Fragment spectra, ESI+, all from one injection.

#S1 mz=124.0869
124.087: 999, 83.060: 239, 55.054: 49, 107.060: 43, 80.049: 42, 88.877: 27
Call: Composition C6H10N3+; not identified further. Confidence 1.00. Observed at 826 s.
Fragment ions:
55.054 = C4H7+
80.049 = C5H6N+
83.060 = C4H7N2+
107.060 = C6H7N2+
124.087 = C6H10N3+ (precursor)

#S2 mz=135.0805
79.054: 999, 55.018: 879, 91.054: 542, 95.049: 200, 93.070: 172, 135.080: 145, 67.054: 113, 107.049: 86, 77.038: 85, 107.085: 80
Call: Composition C9H11O+; not identified further. Confidence 0.99. Observed at 829 s.
Fragment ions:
55.018 = C3H3O+
67.054 = C5H7+
77.038 = C6H5+
79.054 = C6H7+
91.054 = C7H7+
93.070 = C7H9+
95.049 = C6H7O+
107.049 = C7H7O+
107.085 = C8H11+
135.080 = C9H11O+ (precursor)

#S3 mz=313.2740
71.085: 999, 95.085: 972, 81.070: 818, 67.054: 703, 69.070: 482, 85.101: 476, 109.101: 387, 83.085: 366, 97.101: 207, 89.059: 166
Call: Composition C19H37O3+; not identified further. Confidence 1.00. Observed at 830 s.
Fragment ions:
67.054 = C5H7+
69.070 = C5H9+
71.085 = C5H11+
81.070 = C6H9+
83.085 = C6H11+
85.101 = C6H13+
95.085 = C7H11+
97.101 = C7H13+
109.101 = C8H13+

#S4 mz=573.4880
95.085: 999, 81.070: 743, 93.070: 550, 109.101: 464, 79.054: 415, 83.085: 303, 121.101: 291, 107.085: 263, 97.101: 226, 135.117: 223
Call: Level 4: C37H65O4+. Observed at 832 s.
Fragment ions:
79.054 = C6H7+
81.070 = C6H9+
83.085 = C6H11+
93.070 = C7H9+
95.085 = C7H11+
97.101 = C7H13+
107.085 = C8H11+
109.101 = C8H13+
121.101 = C9H13+
135.117 = C10H15+

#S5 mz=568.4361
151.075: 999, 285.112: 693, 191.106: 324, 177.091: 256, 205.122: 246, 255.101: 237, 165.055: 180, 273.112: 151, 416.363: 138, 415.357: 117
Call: Composition C36H58NO4+; not identified further. Confidence 0.96. Observed at 838 s.
Fragment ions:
151.075 = C9H11O2+
165.055 = C9H9O3+
177.091 = C11H13O2+
191.106 = C12H15O2+
205.122 = C13H17O2+
255.101 = C16H15O3+
273.112 = C16H17O4+
285.112 = C17H17O4+
415.357 = C28H47O2+
416.363 = C28H48O2+•

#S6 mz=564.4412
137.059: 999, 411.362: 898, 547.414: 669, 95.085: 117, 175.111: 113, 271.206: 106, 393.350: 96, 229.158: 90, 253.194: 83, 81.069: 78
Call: Ion formula probably C37H58NO3+. Confidence 0.79. Observed at 841 s.
Fragment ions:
81.069 = C6H9+
95.085 = C7H11+
137.059 = C8H9O2+
175.111 = C12H15O+
229.158 = C16H21O+
253.194 = C19H25+
271.206 = C19H27O+
393.350 = C29H45+
411.362 = C29H47O+
547.414 = C37H55O3+

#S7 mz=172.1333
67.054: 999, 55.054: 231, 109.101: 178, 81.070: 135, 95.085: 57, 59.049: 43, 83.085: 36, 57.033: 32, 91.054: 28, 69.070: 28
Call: Composition C9H18NO2+; not identified further. Confidence 0.99. Observed at 846 s.
Fragment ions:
55.054 = C4H7+
59.049 = C3H7O+
67.054 = C5H7+
81.070 = C6H9+
95.085 = C7H11+
109.101 = C8H13+

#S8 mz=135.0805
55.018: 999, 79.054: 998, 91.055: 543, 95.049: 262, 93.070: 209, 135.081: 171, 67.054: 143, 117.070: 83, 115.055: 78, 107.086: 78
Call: Composition C9H11O+; not identified further. Confidence 0.99. Observed at 851 s.
Fragment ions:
55.018 = C3H3O+
67.054 = C5H7+
79.054 = C6H7+
91.055 = C7H7+
93.070 = C7H9+
95.049 = C6H7O+
107.086 = C8H11+
117.070 = C9H9+
135.081 = C9H11O+ (precursor)

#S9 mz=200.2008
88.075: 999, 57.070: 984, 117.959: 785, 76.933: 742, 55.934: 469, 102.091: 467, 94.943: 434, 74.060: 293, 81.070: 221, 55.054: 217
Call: Likely formula C12H25NO ([M+H]+, ion C12H26NO+). Confidence 0.97. Observed at 853 s.
Fragment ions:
55.054 = C4H7+
57.070 = C4H9+
74.060 = C3H8NO+
81.070 = C6H9+
88.075 = C4H10NO+
102.091 = C5H12NO+
Candidates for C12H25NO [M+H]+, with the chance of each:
21% Dodecanamide, CCCCCCCCCCCC(N)=O
79% not listed

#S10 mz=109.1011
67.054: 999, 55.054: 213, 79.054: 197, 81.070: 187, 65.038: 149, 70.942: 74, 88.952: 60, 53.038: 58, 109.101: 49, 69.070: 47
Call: Composition C8H13+; not identified further. May be an in-source fragment. Confidence 1.00. Observed at 858 s.
Fragment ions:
53.038 = C4H5+
55.054 = C4H7+
65.038 = C5H5+
67.054 = C5H7+
69.070 = C5H9+
79.054 = C6H7+
81.070 = C6H9+
109.101 = C8H13+ (precursor)

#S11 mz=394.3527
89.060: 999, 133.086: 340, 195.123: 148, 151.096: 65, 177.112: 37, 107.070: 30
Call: Likely formula C21H44O5 ([M+NH4]+, ion C21H48NO5+). Confidence 0.97. Observed at 861 s.
Fragment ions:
151.096 = C6H15O4+
195.123 = C8H19O5+
Candidates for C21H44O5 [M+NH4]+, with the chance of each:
13% 2-[2-[2-(2-tridecoxyethoxy)ethoxy]ethoxy]ethanol, CCCCCCCCCCCCCOCCOCCOCCOCCO
6% 2-[2-[2-(2-tridecan-7-yloxyethoxy)ethoxy]ethoxy]ethanol, CCCCCCC(CCCCCC)OCCOCCOCCOCCO
4% CCCCCCCCCCCC(C)OCCOCCOCCOCCO (in silico)
77% not listed

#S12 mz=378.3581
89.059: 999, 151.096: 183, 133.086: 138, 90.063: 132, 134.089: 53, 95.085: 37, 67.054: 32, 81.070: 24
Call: Likely formula C21H44O4 ([M+NH4]+, ion C21H48NO4+). Likely class: Organooxygen compounds. Confidence 0.98. Observed at 862 s.
Fragment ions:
151.096 = C6H15O4+
Candidates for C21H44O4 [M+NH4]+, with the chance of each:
48% 2-[2-(2-pentadecoxyethoxy)ethoxy]ethanol, CCCCCCCCCCCCCCCOCCOCCOCCO
52% not listed

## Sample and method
Organism or sample type: Piper
Acquired on: Orbitrap ID-X
Study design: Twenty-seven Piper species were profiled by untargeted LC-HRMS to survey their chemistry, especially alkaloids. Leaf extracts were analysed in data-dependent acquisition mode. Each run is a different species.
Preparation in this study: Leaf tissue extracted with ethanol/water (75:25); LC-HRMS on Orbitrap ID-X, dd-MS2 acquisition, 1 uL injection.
Material: leaf
Method: LC-HRMS Orbitrap ID-X, dd-MS2, 1 uL injection
Extract: ethanol/water 75:25
Dataset: Piper Plants LC-HRMS Screening
Accession: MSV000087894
